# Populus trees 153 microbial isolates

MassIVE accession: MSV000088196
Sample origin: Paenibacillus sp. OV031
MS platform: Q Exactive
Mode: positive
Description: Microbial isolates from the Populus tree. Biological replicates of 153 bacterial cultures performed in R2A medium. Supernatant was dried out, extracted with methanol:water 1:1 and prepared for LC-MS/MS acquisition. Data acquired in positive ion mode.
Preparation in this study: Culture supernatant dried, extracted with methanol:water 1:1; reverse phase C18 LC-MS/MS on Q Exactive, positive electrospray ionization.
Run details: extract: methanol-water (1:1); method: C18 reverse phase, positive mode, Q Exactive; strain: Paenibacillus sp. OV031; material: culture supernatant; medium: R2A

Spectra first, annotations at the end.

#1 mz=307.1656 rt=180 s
[[105.070] 5.40 [C8H9+] / [114.091] 6.21 [C6H12NO+ (loss of C10H11NO3)] / [120.081] 17.02 / [129.102] 4.08 / [134.097] 12.41 [C9H12N+ (loss of C7H11NO4)] / [144.081] 8.95 [C10H10N+ (loss of C6H13NO4)] / [155.081] 4.60 [C7H11N2O2+ (loss of C9H12O2)] / [160.097] 4.19 [C7H14NO3+ (loss of C9H9NO)] / [162.091] 100.00 [C10H12NO+ (loss of C6H11NO3)] / [163.095] 5.63 / [239.139] 5.87 [C12H19N2O3+ (loss of C4H4O)] / [245.129] 4.36 [C14H17N2O2+ (loss of C2H6O2)] / [261.160] 5.76 [C15H21N2O2+ (loss of CH2O2)] / [267.134] 5.72 [C13H19N2O4+ (loss of C3H4)] / [267.168] 7.18 / [307.165] 27.98 [C16H23N2O4+ (precursor)]]
#2 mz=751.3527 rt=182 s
[[102.055] 10.14 [C4H8NO2+] / [120.081] 19.38 / [129.102] 17.98 / [130.050] 9.21 [C5H8NO3+] / [166.086] 10.02 [C9H12NO2+] / [171.076] 9.93 [C7H11N2O3+] / [185.056] 22.33 [C7H9N2O4+] / [199.181] 69.58 [C11H23N2O+] / [213.051] 8.48 [C8H9N2O5+] / [213.123] 9.39 [C10H17N2O3+] / [215.139] 8.70 [C10H19N2O3+] / [217.082] 13.39 [C8H13N2O5+] / [227.175] 27.49 [C12H23N2O2+] / [231.062] 43.46 [C8H11N2O6+] / [245.077] 28.32 [C9H13N2O6+] / [277.118] 28.78 [C14H17N2O4+] / [314.098] 17.00 [C12H16N3O7+] / [332.109] 37.77 [C12H18N3O8+] / [342.094] 37.23 [C13H16N3O8+] / [342.203] 12.02 [C16H28N3O5+] / [344.145] 8.80 [C14H22N3O7+] / [360.104] 100.00 [C13H18N3O9+] / [461.167] 11.41 / [473.189] 17.15 [C19H29N4O10+] / [507.172] 10.62 [C22H27N4O10+] / [525.183] 29.76 [C22H29N4O11+] / [693.342] 8.72 / [751.352] 12.73 [C34H51N6O13+ (precursor)]]
#3 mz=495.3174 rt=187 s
[[110.071] 4.14 [C5H8N3+] / [120.081] 5.01 / [126.055] 13.39 [C6H8NO2+] / [129.102] 6.39 / [142.123] 54.83 [C8H16NO+] / [156.077] 5.66 [C6H10N3O2+] / [229.155] 34.57 [C11H21N2O3+] / [231.098] 7.28 [C9H15N2O5+] / [239.176] 14.09 [C13H23N2O2+] / [267.171] 11.36 [C14H23N2O3+] / [326.208] 100.00 [C16H28N3O4+ (loss of C9H15NO2)] / [327.211] 11.29]
#4 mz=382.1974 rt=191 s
[[107.049] 4.06 [C7H7O+] / [120.081] 11.25 / [129.102] 6.27 / [132.102] 4.78 [C6H14NO2+] / [136.076] 34.91 [C8H10NO+] / [165.055] 4.68 [C9H9O3+] / [166.086] 100.00 [C9H12NO2+] / [167.090] 6.69 / [182.082] 9.41 [C9H12NO3+] / [190.123] 15.38 [C12H16NO+ (loss of C6H12N2O5)] / [194.081] 5.69 [C10H12NO3+ (loss of C8H16N2O3)] / [248.128] 6.52 [C14H18NO3+ (loss of C4H10N2O3)] / [279.171] 95.26 [C15H23N2O3+ (loss of C3H5NO3)] / [280.174] 10.16 / [283.106] 13.37 [C13H17NO6+•] / [284.109] 5.68 / [284.128] 9.74 [C17H18NO3+ (loss of CH10N2O3)] / [285.145] 7.57 [C13H21N2O5+ (loss of C5H7NO)] / [300.123] 5.61 [C17H18NO4+ (loss of CH10N2O2)] / [307.166] 11.65 [C16H23N2O4+ (loss of C2H5NO2)] / [318.135] 5.27 [C17H20NO5+ (loss of CH8N2O)] / [336.143] 5.16 / [382.196] 33.11 [C18H28N3O6+ (precursor)]]
#5 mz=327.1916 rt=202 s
[[114.055] 7.27 [C5H8NO2+] / [118.086] 12.83 [C5H12NO2+] / [132.102] 8.83 [C6H14NO2+ (loss of C10H13NO3)] / [136.076] 8.93 [C8H10NO+ (loss of C8H17NO4)] / [150.091] 9.04 [C9H12NO+ (loss of C7H15NO4)] / [152.107] 7.81 [C9H14NO+ (loss of C7H13NO4)] / [164.107] 12.07 [C10H14NO+ (loss of C6H13NO4)] / [166.123] 7.82 [C10H16NO+ (loss of C6H11NO4)] / [168.066] 5.06 [C8H10NO3+ (loss of C8H17NO2)] / [168.102] 78.22 [C9H14NO2+ (loss of C7H13NO3)] / [168.138] 6.40 [C10H18NO+ (loss of C6H9NO4)] / [182.118] 100.00 [C10H16NO2+ (loss of C6H11NO3)] / [183.121] 5.36 / [185.165] 7.06 [C10H21N2O+ (loss of C6H6O4)] / [196.097] 25.59 [C10H14NO3+ (loss of C6H13NO2)] / [210.113] 23.24 [C11H16NO3+ (loss of C5H11NO2)] / [214.108] 5.64 [C10H16NO4+ (loss of C6H11NO)] / [228.123] 5.76 [C11H18NO4+ (loss of C5H9NO)] / [229.155] 8.39 [C11H21N2O3+ (loss of C5H6O2)] / [237.160] 11.20 [C13H21N2O2+ (loss of C3H6O3)] / [239.139] 44.12 [C12H19N2O3+ (loss of C4H8O2)] / [240.142] 5.60 / [281.150] 12.50 [C14H21N2O4+ (loss of C2H6O)] / [281.186] 32.06 [C15H25N2O3+ (loss of CH2O2)] / [285.145] 5.08 [C13H21N2O5+ (loss of C3H6)] / [309.124] 10.71 / [309.181] 6.62 [C16H25N2O4+ (loss of H2O)] / [327.192] 44.36 [C16H27N2O5+ (precursor)]]
#6 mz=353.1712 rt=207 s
[[101.060] 11.68 [C5H9O2+] / [113.060] 10.43 [C6H9O2+] / [120.081] 48.73 / [123.081] 7.49 [C8H11O+] / [132.102] 14.78 [C6H14NO2+] / [150.092] 30.20 [C9H12NO+] / [152.107] 26.05 [C9H14NO+] / [154.050] 42.33 [C7H8NO3+ (loss of C10H17NO3)] / [164.107] 24.80 [C10H14NO+ (loss of C7H11NO5)] / [166.086] 14.62 [C9H12NO2+ (loss of C8H13NO4)] / [168.102] 13.18 [C9H14NO2+ (loss of C8H11NO4)] / [182.118] 8.99 [C10H16NO2+ (loss of C7H9NO4)] / [194.081] 66.55 [C10H12NO3+ (loss of C7H13NO3)] / [195.113] 13.71 [C10H15N2O2+ (loss of C7H10O4)] / [196.097] 51.32 [C10H14NO3+ (loss of C7H11NO3)] / [208.097] 9.94 [C11H14NO3+ (loss of C6H11NO3)] / [210.113] 28.52 [C11H16NO3+ (loss of C6H9NO3)] / [212.092] 28.12 [C10H14NO4+ (loss of C7H11NO2)] / [218.082] 14.48 [C12H12NO3+ (loss of C5H13NO3)] / [223.108] 28.44 [C11H15N2O3+ (loss of C6H10O3)] / [229.155] 9.77 [C11H21N2O3+ (loss of C6H4O3)] / [235.181] 100.00 [C14H23N2O+ (loss of C3H2O5)] / [240.085] 29.79 / [263.176] 19.25 [C15H23N2O2+ (loss of C2H2O4)] / [279.171] 25.20 [C15H23N2O3+ (loss of C2H2O3)] / [281.186] 10.93 [C15H25N2O3+ (loss of C2O3)] / [307.165] 25.59 [C16H23N2O4+ (loss of CH2O2)] / [353.169] 39.87 [C17H25N2O6+ (precursor)]]
#7 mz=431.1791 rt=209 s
[[103.039] 8.84 [C4H7O3+] / [129.102] 2.60 / [131.070] 2.55 [C6H11O3+] / [133.086] 7.87 [C6H13O3+] / [177.112] 4.23 [C8H17O4+] / [182.118] 2.87 [C10H16NO2+] / [204.063] 18.49 [C9H11NNaO3+] / [214.108] 3.59 [C10H16NO4+] / [228.123] 4.13 [C11H18NO4+] / [247.111] 4.29 [C18H15O+ (loss of C2H13N2NaO6)] / [300.084] 4.30 [C14H15NNaO5+ (loss of C6H13NO2)] / [317.148] 63.18 [C15H22N2NaO4+ (loss of C5H6O3)] / [318.095] 59.18 [C14H17NNaO6+ (loss of C6H11NO)] / [318.150] 6.21 / [319.098] 4.80 / [431.179] 100.00 [C20H28N2NaO7+ (precursor)]]
#8 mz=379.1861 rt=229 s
[[115.039] 5.94 [C5H7O3+] / [120.081] 53.91 / [166.086] 44.70 [C9H12NO2+] / [168.102] 12.98 [C9H14NO2+] / [186.113] 100.00 [C9H16NO3+ (loss of C10H11NO3)] / [187.116] 5.71 / [214.107] 23.84 [C10H16NO4+ (loss of C9H11NO2)] / [216.102] 7.42 [C13H14NO2+ (loss of C6H13NO4)] / [234.113] 5.80 [C13H16NO3+ (loss of C6H11NO3)] / [262.108] 5.26 [C14H16NO4+ (loss of C5H11NO2)]]
#9 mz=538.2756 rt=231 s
[[103.039] 9.16 [C4H7O3+] / [104.053] 8.81 / [116.071] 53.22 [C5H10NO2+] / [120.081] 52.54 / [129.102] 8.18 / [133.086] 8.45 [C6H13O3+] / [136.076] 6.56 [C8H10NO+] / [162.091] 30.08 [C10H12NO+] / [173.092] 8.91 [C7H13N2O3+] / [225.124] 19.19 [C11H17N2O3+] / [229.154] 16.25 [C11H21N2O3+] / [233.165] 32.54 [C14H21N2O+] / [245.150] 13.35 [C11H21N2O4+] / [246.112] 6.90 [C14H16NO3+] / [257.165] 6.65 [C16H21N2O+] / [261.145] 15.62 [C11H21N2O5+] / [261.160] 14.56 [C15H21N2O2+] / [262.108] 16.33 [C14H16NO4+] / [264.123] 8.43 [C14H18NO4+] / [275.176] 100.00 [C16H23N2O2+] / [276.179] 11.93 / [279.134] 83.40 [C14H19N2O4+] / [303.171] 29.71 [C17H23N2O3+] / [311.160] 6.33 [C15H23N2O5+] / [311.176] 13.02 [C19H23N2O2+] / [325.176] 8.37 [C16H25N2O5+] / [339.171] 15.30 / [359.197] 26.66 [C20H27N2O4+ (loss of C6H13NO5)]]
#10 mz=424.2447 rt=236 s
[[166.086] 68.60 [C9H12NO2+] / [212.092] 7.83 [C10H14NO4+] / [265.155] 100.00 [C14H21N2O3+ (loss of C7H13NO3)] / [266.158] 7.90 / [293.150] 32.35 [C15H21N2O4+ (loss of C6H13NO2)] / [327.192] 5.20 [C16H27N2O5+ (loss of C5H7NO)] / [424.245] 22.01 [C21H34N3O6+ (precursor)]]
#11 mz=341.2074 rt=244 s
[[110.060] 5.06 [C6H8NO+] / [114.055] 13.66 [C5H8NO2+] / [126.055] 5.22 [C6H8NO2+] / [132.102] 18.55 [C6H14NO2+] / [154.050] 8.47 [C7H8NO3+ (loss of C10H21NO2)] / [164.107] 37.23 [C10H14NO+ (loss of C7H15NO4)] / [182.118] 100.00 [C10H16NO2+ (loss of C7H13NO3)] / [182.154] 5.55 [C11H20NO+ (loss of C6H9NO4)] / [183.121] 4.94 / [192.102] 5.41 [C11H14NO2+ (loss of C6H15NO3)] / [200.128] 9.69 [C10H18NO3+ (loss of C7H11NO2)] / [210.113] 14.82 [C11H16NO3+ (loss of C6H13NO2)] / [228.123] 14.86 [C11H18NO4+ (loss of C6H11NO)] / [228.160] 4.46 [C12H22NO3+ (loss of C5H7NO2)] / [267.134] 6.06 [C13H19N2O4+ (loss of C4H10O)] / [295.202] 19.75 [C16H27N2O3+ (loss of CH2O2)] / [341.208] 30.30 [C17H29N2O5+ (precursor)]]
#12 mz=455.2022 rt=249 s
[[132.102] 84.03 [C6H14NO2+] / [138.055] 6.36 [C7H8NO2+] / [140.107] 6.88 [C8H14NO+] / [182.045] 67.29 [C8H8NO4+] / [182.154] 38.11 [C11H20NO+] / [184.097] 10.25 [C9H14NO3+] / [208.133] 6.56 [C12H18NO2+] / [212.092] 100.00 [C10H14NO4+] / [227.082] 14.71 [C13H11N2O2+] / [228.123] 10.50 [C11H18NO4+] / [228.160] 60.89 [C12H22NO3+] / [229.154] 8.05 [C11H21N2O3+] / [234.113] 11.79 [C13H16NO3+] / [250.108] 12.36 [C13H16NO4+] / [252.123] 16.50 [C13H18NO4+] / [278.103] 20.78 [C14H16NO5+ (loss of C7H15NO4)] / [296.113] 26.98 [C14H18NO6+ (loss of C7H13NO3)] / [310.119] 54.93 / [311.122] 6.57 / [319.202] 10.77 [C18H27N2O3+ (loss of C3H4O6)] / [321.218] 8.36 [C18H29N2O3+ (loss of C3H2O6)] / [325.176] 36.91 [C16H25N2O5+ (loss of C5H6O4)] / [338.114] 7.97 / [347.197] 7.80 [C19H27N2O4+ (loss of C2H4O5)] / [365.207] 39.21 [C19H29N2O5+ (loss of C2H2O4)] / [366.211] 6.35 / [409.197] 28.15 [C20H29N2O7+ (loss of CH2O2)] / [411.213] 7.04 [C20H31N2O7+ (loss of CO2)]]
#13 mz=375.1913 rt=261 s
[[113.060] 4.30 [C6H9O2+] / [114.055] 4.21 [C5H8NO2+] / [120.081] 27.88 / [123.081] 4.72 [C8H11O+] / [164.107] 17.74 [C10H14NO+] / [166.087] 9.03 [C9H12NO2+] / [170.097] 8.79 [C12H12N+] / [182.118] 41.50 [C10H16NO2+ (loss of C10H11NO3)] / [198.092] 100.00 [C13H12NO+ (loss of C7H15NO4)] / [199.095] 9.20 / [216.102] 52.20 [C13H14NO2+ (loss of C7H13NO3)] / [217.106] 5.46 / [244.097] 8.81 [C14H14NO3+ (loss of C6H13NO2)] / [262.108] 4.06 [C14H16NO4+ (loss of C6H11NO)] / [311.175] 4.64 [C19H23N2O2+ (loss of CH2O2 + H2O)] / [329.186] 14.59 [C19H25N2O3+ (loss of CH2O2)] / [357.181] 6.02 [C20H25N2O4+ (loss of H2O)] / [375.192] 22.25 [C20H27N2O5+ (precursor)]]
#14 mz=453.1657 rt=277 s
[[120.081] 69.29 / [166.086] 19.82 [C9H12NO2+] / [170.097] 12.27 [C12H12N+] / [196.076] 7.58 [C13H10NO+] / [198.091] 100.00 [C13H12NO+] / [199.095] 8.21 / [214.086] 12.72 [C13H12NO2+] / [216.102] 20.07 [C13H14NO2+] / [242.081] 16.59 [C14H12NO3+] / [260.092] 33.03 [C14H14NO4+ (loss of C10H11NO3)] / [345.160] 4.36 [C22H21N2O2+ (loss of C2H4O5)]]
#15 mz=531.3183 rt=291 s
[[162.091] 4.40 [C10H12NO+] / [183.149] 100.00 [C10H19N2O+] / [184.153] 5.77 / [211.144] 91.36 [C11H19N2O2+] / [212.148] 5.55 / [245.186] 9.33 [C12H25N2O3+] / [287.139] 34.79 [C16H19N2O3+] / [288.143] 4.44 / [342.239] 39.43 [C17H32N3O4+ (loss of C11H11NO2)] / [343.242] 5.62]
#16 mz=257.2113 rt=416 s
[[107.086] 16.06 [C8H11+ (loss of C7H18O3)] / [109.101] 32.91 [C8H13+ (loss of C7H16O3)] / [111.081] 10.24 [C7H11O+ (loss of C8H18O2)] / [111.117] 39.92 [C8H15+ (loss of C7H14O3)] / [119.086] 13.51 [C9H11+ (loss of C6H18O3)] / [121.101] 20.24 [C9H13+ (loss of C6H16O3)] / [123.117] 32.32 [C9H15+ (loss of C6H14O3)] / [125.096] 15.27 [C8H13O+ (loss of C7H16O2)] / [133.101] 36.08 [C10H13+ (loss of C5H16O3)] / [135.117] 9.11 [C10H15+ (loss of C5H14O3)] / [137.096] 17.37 [C9H13O+ (loss of C6H16O2)] / [137.133] 17.66 [C10H17+ (loss of C5H12O3)] / [139.112] 22.02 [C9H15O+ (loss of C6H14O2)] / [147.117] 50.10 / [149.133] 8.99 / [151.112] 37.33 / [161.133] 16.16 [C12H17+ (loss of C3H12O3)] / [163.148] 8.44 [C12H19+ (loss of C3H10O3)] / [165.128] 35.79 / [177.164] 8.47 [C13H21+ (loss of C2H8O3)] / [179.143] 10.44 [C12H19O+ (loss of C3H10O2)] / [179.180] 15.47 [C13H23+ (loss of C2H6O3)] / [191.972] 10.42 / [192.975] 10.66 / [203.180] 100.00 [C15H23+ (loss of 3 H2O)] / [204.183] 8.07 / [221.190] 53.03 [C15H25O+ (loss of 2 H2O)] / [239.201] 34.03 [C15H27O2+ (loss of H2O)]]
#17 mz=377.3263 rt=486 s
[[107.070] 8.40 [C4H11O3+] / [111.081] 4.18 [C7H11O+] / [123.081] 4.07 [C8H11O+] / [133.086] 80.81 / [151.097] 37.18 [C6H15O4+] / [177.112] 12.98 / [195.123] 100.00 [C8H19O5+ (loss of C13H26)] / [196.126] 5.08 / [337.126] 6.49 / [337.163] 4.06]
#18 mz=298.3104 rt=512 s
[[109.065] 3.00 / [109.102] 4.56 [C8H13+ (loss of C11H27NO)] / [111.044] 2.64 / [111.080] 3.42 [C7H11O+ (loss of C12H29N)] / [113.060] 4.50 / [121.101] 2.28 [C9H13+ (loss of C10H27NO)] / [123.080] 4.20 / [125.060] 2.91 / [125.096] 2.06 [C8H13O+ (loss of C11H27N)] / [137.096] 3.33 / [170.866] 1.80 / [193.122] 2.82 / [239.147] 1.85 / [240.860] 2.02 / [256.264] 35.42 [C16H34NO+ (loss of C3H6)] / [257.115] 2.27 / [257.267] 10.72 / [279.232] 2.84 / [298.311] 100.00 [C19H40NO+ (precursor)]]

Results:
1 (307.1656): Ion formula C16H23N2O4+; adduct and structure open. Class: Carboxylic acids and derivatives. Estimated probability 1.00.
2 (751.3527): C34H51N6O13+; most likely C34H50N6O13 as [M+H]+. No structure assigned.
3 (495.3174): C25H43N4O6+; most likely C25H42N4O6 as [M+H]+. No structure assigned. Class: Polypeptides.
4 (382.1974): C18H28N3O6+; most likely C18H27N3O6 as [M+H]+. No structure assigned. Estimated probability 0.93.
5 (327.1916): C16H27N2O5+; most likely C16H26N2O5 as [M+H]+. No structure assigned.
6 (353.1712): Ion formula probably C17H25N2O6+.
7 (431.1791): C20H28N2NaO7+; most likely C20H28N2O7 as [M+Na]+. No structure assigned. Class: Carboxylic acids and derivatives. Another ion of the same compound would help confirm this.
8 (379.1861): C19H27N2O6+; most likely C19H26N2O6 as [M+H]+. No structure assigned. Class: Carboxylic acids and derivatives.
9 (538.2756): C26H40N3O9+; most likely C26H39N3O9 as [M+H]+. No structure assigned.
10 (424.2447): C21H34N3O6+; most likely C21H33N3O6 as [M+H]+. No structure assigned.
11 (341.2074): C17H29N2O5+; most likely C17H28N2O5 as [M+H]+. No structure assigned. Estimated probability 0.97.
12 (455.2022): Best formula C21H30N2O9 as [M+H]+; not identified further.
13 (375.1913): Ion formula C20H27N2O5+; adduct and structure open.
14 (453.1657): C24H25N2O7+; most likely C24H24N2O7 as [M+H]+. No structure assigned.
15 (531.3183): C28H43N4O6+; most likely C28H42N4O6 as [M+H]+. No structure assigned. Estimated probability 0.99.
16 (257.2113): C15H29O3+; most likely C15H28O3 as [M+H]+. No structure assigned.
17 (377.3263): C21H45O5+; most likely C21H44O5 as [M+H]+. No structure assigned.
Possible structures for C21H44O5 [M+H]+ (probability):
2-[2-[2-(2-tridecoxyethoxy)ethoxy]ethoxy]ethanol, CCCCCCCCCCCCCOCCOCCOCCOCCO 0.45
2-[2-[2-[2-(11-methyldodecoxy)ethoxy]ethoxy]ethoxy]ethanol, CC(C)CCCCCCCCCCOCCOCCOCCOCCO 0.06
other 0.49
18 (298.3104): Ion formula C19H40NO+; adduct and structure open.
Possible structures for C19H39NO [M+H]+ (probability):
Hexadecanoic acid propylamide, CCCCCCCCCCCCCCCC(=O)NCCC 0.17
Palmitoylisopropylamide, CCCCCCCCCCCCCCCC(=O)NC(C)C 0.07
other 0.76
